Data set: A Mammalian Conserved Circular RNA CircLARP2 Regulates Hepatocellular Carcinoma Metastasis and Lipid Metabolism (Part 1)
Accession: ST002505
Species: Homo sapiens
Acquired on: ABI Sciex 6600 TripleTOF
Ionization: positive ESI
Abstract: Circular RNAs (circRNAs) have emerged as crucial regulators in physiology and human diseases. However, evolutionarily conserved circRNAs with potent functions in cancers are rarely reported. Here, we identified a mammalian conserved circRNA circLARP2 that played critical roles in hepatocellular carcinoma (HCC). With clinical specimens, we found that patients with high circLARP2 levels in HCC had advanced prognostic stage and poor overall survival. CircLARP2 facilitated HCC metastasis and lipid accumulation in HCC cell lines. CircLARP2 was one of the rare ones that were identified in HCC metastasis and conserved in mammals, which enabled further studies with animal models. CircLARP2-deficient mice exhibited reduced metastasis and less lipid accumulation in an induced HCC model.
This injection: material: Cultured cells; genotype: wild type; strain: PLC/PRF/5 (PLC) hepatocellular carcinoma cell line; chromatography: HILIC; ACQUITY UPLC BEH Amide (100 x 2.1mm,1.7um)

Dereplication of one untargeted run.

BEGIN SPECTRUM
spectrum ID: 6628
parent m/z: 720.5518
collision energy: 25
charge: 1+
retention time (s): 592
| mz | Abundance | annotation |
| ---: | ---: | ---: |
| 184.073 | 100 | C5H15NO4P+ |
| 720.552 | 5 | C39H79NO8P+ precursor |
END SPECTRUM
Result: Composition C39H79NO8P+; not identified further. Class: Glycerophospholipids.

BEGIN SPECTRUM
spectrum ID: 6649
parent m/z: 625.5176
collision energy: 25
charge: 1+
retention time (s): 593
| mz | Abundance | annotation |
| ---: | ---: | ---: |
| 339.289 | 100 | C21H39O3+ |
| 625.517 | 97 | C41H69O4+ precursor |
| 95.086 | 33 | C7H11+ |
| 81.070 | 26 | C6H9+ |
| 119.086 | 19 | C9H11+ |
| 109.101 | 18 | C8H13+ |
| 121.101 | 18 | C9H13+ |
| 91.055 | 17 | C7H7+ |
| 83.086 | 17 | C6H11+ |
| 93.070 | 17 | C7H9+ |
| 203.179 | 17 | C15H23+ |
| 135.117 | 15 | C10H15+ |
| 133.101 | 15 | C10H13+ |
| 97.101 | 14 | C7H13+ |
| 79.055 | 14 | C6H7+ |
| 105.070 | 14 | C8H9+ |
| 265.252 | 12 | C18H33O+ |
| 107.086 | 12 | C8H11+ |
| 131.085 | 9 | C10H11+ |
| 149.132 | 8 | C11H17+ |
| 117.070 | 7 | C9H9+ |
| 147.116 | 7 | C11H15+ |
END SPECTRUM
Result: Composition C41H69O4+; not identified further. Class: Glycerolipids.

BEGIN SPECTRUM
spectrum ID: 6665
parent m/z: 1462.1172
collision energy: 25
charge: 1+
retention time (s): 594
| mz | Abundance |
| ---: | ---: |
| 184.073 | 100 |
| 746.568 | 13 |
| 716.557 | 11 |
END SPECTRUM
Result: Unknown.

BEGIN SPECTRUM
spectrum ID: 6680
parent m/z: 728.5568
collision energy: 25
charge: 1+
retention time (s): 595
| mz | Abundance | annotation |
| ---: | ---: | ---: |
| 184.073 | 100 | C5H15NO4P+ |
| 587.502 | 6 | C38H67O4+ |
END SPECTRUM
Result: Composition C41H79NO7P+; not identified further. This ion alone may not settle the call.

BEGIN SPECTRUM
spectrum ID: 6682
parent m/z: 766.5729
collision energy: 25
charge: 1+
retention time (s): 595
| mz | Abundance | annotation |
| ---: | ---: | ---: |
| 184.073 | 100 | C5H15NO4P+ |
| 625.518 | 5 |  |
END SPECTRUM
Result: Lipid: PC O-36:5 (C44H80NO7P, [M+H]+).

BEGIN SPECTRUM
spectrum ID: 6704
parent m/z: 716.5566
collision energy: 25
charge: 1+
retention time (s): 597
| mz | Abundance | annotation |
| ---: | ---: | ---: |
| 184.073 | 100 | C5H15NO4P+ |
END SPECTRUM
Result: Likely formula C40H78NO7P ([M+H]+, ion C40H79NO7P+). Class: Glycerophospholipids.

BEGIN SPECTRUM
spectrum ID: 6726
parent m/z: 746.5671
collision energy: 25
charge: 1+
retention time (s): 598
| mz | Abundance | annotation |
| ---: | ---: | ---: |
| 184.073 | 100 | C5H15NO4P+ |
END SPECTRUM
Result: Likely formula C41H80NO8P ([M+H]+, ion C41H81NO8P+). Class: Glycerophospholipids.

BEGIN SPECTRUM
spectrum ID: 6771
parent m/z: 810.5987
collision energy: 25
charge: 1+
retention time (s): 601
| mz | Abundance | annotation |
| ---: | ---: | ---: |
| 184.073 | 100 | C5H15NO4P+ |
| 810.599 | 5 | C46H85NO8P+ precursor |
END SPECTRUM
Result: Likely formula C46H84NO8P ([M+H]+, ion C46H85NO8P+). Class: Glycerophospholipids.

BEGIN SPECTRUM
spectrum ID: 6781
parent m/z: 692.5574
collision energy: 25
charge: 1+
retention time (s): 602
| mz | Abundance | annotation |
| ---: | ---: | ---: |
| 184.073 | 100 | C5H15NO4P+ |
END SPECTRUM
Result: Lipid PC O-30:0 (C38H78NO7P, [M+H]+); chains and positions are not fixed.

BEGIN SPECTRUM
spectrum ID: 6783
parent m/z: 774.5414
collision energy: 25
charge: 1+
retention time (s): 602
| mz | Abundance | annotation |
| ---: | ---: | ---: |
| 184.073 | 100 | C5H15NO4P+ |
| 385.273 | 68 |  |
| 185.076 | 25 |  |
| 390.276 | 24 | C24H38O4+• |
| 186.077 | 9 |  |
| 292.299 | 6 |  |
| 93.070 | 5 | C7H9+ |
| 95.086 | 5 | C7H11+ |
| 81.070 | 5 | C6H9+ |
| 91.054 | 4 | C7H7+ |
END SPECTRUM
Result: Composition C45H77NO7P+; not identified further. Class: Glycerophospholipids.

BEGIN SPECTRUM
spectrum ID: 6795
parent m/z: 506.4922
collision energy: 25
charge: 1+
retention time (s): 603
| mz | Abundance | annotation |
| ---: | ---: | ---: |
| 250.252 | 100 | C17H32N+ |
| 268.263 | 16 | C17H34NO+ |
| 506.492 | 13 | C33H64NO2+ precursor |
| 264.268 | 11 | C18H34N+ |
| 238.252 | 10 | C16H32N+ |
END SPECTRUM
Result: Likely formula C33H65NO3 ([M+H-H2O]+, ion C33H64NO2+). Class: Sphingolipids.

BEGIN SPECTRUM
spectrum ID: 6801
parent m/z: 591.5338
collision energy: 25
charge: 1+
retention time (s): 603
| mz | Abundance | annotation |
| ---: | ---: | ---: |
| 591.533 | 100 | C38H71O4+ precursor |
| 95.086 | 17 | C7H11+ |
| 81.070 | 12 | C6H9+ |
| 83.086 | 11 | C6H11+ |
| 109.101 | 11 | C8H13+ |
| 97.101 | 11 | C7H13+ |
| 85.102 | 7 | C6H13+ |
| 123.117 | 6 | C9H15+ |
| 135.117 | 6 | C10H15+ |
| 121.101 | 5 | C9H13+ |
| 111.117 | 5 | C8H15+ |
| 265.252 | 5 | C18H33O+ |
| 137.132 | 3 | C10H17+ |
| 149.132 | 3 | C11H17+ |
| 253.252 | 3 | C17H33O+ |
| 251.236 | 2 | C17H31O+ |
| 151.148 | 2 | C11H19+ |
| 93.070 | 2 | C7H9+ |
| 107.086 | 2 | C8H11+ |
| 267.268 | 1 | C18H35O+ |
| 279.268 | 1 | C19H35O+ |
| 163.148 | 1 | C12H19+ |
END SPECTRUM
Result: Likely formula C38H72O5 ([M+H-H2O]+, ion C38H71O4+). Class: Glycerolipids.

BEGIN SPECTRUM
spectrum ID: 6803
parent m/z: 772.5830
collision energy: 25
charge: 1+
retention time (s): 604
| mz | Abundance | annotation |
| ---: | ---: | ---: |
| 184.073 | 100 | C5H15NO4P+ |
| 772.584 | 5 | C43H83NO8P+ precursor |
END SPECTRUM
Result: Likely formula C43H82NO8P ([M+H]+, ion C43H83NO8P+). Class: Glycerophospholipids.

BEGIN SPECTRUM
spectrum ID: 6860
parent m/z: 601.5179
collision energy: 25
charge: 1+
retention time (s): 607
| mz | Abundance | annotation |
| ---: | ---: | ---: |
| 601.518 | 100 | C39H69O4+ precursor |
| 95.086 | 27 | C7H11+ |
| 81.070 | 23 | C6H9+ |
| 109.101 | 14 | C8H13+ |
| 121.101 | 11 | C9H13+ |
| 83.086 | 11 | C6H11+ |
| 97.101 | 10 | C7H13+ |
| 135.117 | 10 | C10H15+ |
| 265.252 | 9 | C18H33O+ |
| 123.117 | 9 | C9H15+ |
| 93.070 | 7 | C7H9+ |
| 263.237 | 6 | C18H31O+ |
| 149.132 | 6 | C11H17+ |
| 107.086 | 5 | C8H11+ |
| 111.117 | 4 | C8H15+ |
| 137.132 | 4 | C10H17+ |
| 79.055 | 4 | C6H7+ |
| 163.148 | 4 | C12H19+ |
| 133.101 | 3 | C10H13+ |
| 247.242 | 3 | C18H31+ |
| 161.132 | 3 | C12H17+ |
| 147.117 | 2 | C11H15+ |
END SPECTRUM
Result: Composition C39H69O4+; not identified further. Class: Glycerolipids.

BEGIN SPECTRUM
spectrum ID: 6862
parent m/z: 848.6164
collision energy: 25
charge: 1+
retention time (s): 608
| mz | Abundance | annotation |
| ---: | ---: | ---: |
| 184.073 | 100 | C5H15NO4P+ |
| 848.616 | 5 | C49H87NO8P+ precursor |
END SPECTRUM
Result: Likely formula C49H86NO8P ([M+H]+, ion C49H87NO8P+). Class: Glycerophospholipids.

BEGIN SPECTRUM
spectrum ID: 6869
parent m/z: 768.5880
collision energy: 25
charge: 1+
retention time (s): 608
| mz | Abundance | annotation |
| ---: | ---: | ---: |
| 184.073 | 100 | C5H15NO4P+ |
| 768.587 | 5 | C44H83NO7P+ precursor |
END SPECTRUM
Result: Lipid PC O-36:4 (C44H82NO7P, [M+H]+); chains and positions are not fixed.

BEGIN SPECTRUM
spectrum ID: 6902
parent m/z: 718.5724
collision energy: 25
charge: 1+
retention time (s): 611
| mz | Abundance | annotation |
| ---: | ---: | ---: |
| 184.073 | 100 | C5H15NO4P+ |
| 718.572 | 4 | C40H81NO7P+ precursor |
END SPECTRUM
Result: Lipid PC O-32:1 (C40H80NO7P, [M+H]+); chains and positions are not fixed.

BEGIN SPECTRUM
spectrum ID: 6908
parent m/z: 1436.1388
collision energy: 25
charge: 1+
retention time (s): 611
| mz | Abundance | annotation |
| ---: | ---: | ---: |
| 184.073 | 100 | C5H15NO4P+ |
| 718.573 | 21 |  |
| 1436.138 | 4 | C80H161N2O14P2+ precursor |
END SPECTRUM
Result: Lipid PC O-32:1 (C40H80NO7P, [2M+H]+); chains and positions are not fixed. This ion alone may not settle the call.

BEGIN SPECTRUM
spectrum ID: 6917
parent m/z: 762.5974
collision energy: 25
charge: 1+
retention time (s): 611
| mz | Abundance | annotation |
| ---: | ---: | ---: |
| 184.073 | 100 | C5H15NO4P+ |
| 762.598 | 18 | C42H85NO8P+ precursor |
| 577.518 | 8 | C37H69O4+ |
END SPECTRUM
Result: Level 3: PC 34:0 | C42H84NO8P | [M+H]+.

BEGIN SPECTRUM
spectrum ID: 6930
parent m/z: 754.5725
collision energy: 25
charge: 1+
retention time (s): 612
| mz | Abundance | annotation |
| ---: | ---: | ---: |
| 184.073 | 100 | C5H15NO4P+ |
| 613.518 | 13 | C40H69O4+ |
| 754.572 | 5 | C43H81NO7P+ precursor |
END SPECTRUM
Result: Composition C43H81NO7P+; not identified further. Class: Glycerophospholipids.

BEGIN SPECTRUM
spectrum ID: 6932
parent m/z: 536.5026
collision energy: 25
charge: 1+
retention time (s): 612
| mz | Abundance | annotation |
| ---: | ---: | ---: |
| 264.268 | 100 | C18H34N+ |
| 252.268 | 25 | C17H34N+ |
| 282.279 | 14 | C18H36NO+ |
| 518.493 | 13 | C34H64NO2+ (H2O lost) |
| 536.503 | 10 | C34H66NO3+ precursor |
| 506.493 | 7 | C33H64NO2+ (CH2O lost) |
| 299.062 | 4 |  |
END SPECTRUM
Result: ceramide; Cer 18:1;O2/16:1; C34H65NO3; [M+H]+.

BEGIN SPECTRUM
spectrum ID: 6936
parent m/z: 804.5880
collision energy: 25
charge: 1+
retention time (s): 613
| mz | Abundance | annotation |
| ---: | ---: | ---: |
| 184.073 | 100 | C5H15NO4P+ |
| 804.588 | 4 | C47H83NO7P+ precursor |
| 86.097 | 4 | C5H12N+ |
END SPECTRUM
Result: Likely formula C47H82NO7P ([M+H]+, ion C47H83NO7P+). Class: Glycerophospholipids.

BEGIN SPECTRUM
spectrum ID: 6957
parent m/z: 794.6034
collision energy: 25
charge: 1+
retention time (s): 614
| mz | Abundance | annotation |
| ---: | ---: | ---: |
| 184.073 | 100 | C5H15NO4P+ |
| 794.603 | 4 | C46H85NO7P+ precursor |
END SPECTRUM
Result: Likely formula C46H84NO7P ([M+H]+, ion C46H85NO7P+). Class: Glycerophospholipids.

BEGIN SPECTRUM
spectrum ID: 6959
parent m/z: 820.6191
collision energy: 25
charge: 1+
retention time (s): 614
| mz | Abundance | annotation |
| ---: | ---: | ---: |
| 184.073 | 100 | C5H15NO4P+ |
| 820.619 | 5 | C48H87NO7P+ precursor |
END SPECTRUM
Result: Likely formula C48H86NO7P ([M+H]+, ion C48H87NO7P+). Class: Glycerophospholipids.

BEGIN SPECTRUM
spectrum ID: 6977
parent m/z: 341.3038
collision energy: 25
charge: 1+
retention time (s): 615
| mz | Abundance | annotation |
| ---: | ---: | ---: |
| 341.304 | 100 | C21H41O3+ precursor |
| 95.086 | 5 | C7H11+ |
| 85.102 | 5 | C6H13+ |
| 109.101 | 3 | C8H13+ |
| 97.101 | 3 | C7H13+ |
| 81.070 | 3 | C6H9+ |
| 83.086 | 2 | C6H11+ |
| 285.278 | 2 | C18H37O2+ (C3H4O lost) |
| 123.117 | 2 | C9H15+ |
| 111.117 | 2 | C8H15+ |
| 267.267 | 1 |  |
| 137.132 | 1 | C10H17+ |
| 299.061 | 1 |  |
| 299.258 | 1 | C18H35O3+ (C3H6 lost) |
| 99.117 | 1 | C7H15+ |
END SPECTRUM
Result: Composition C21H41O3+; not identified further. Class: Glycerolipids. Possibly formed in the source.
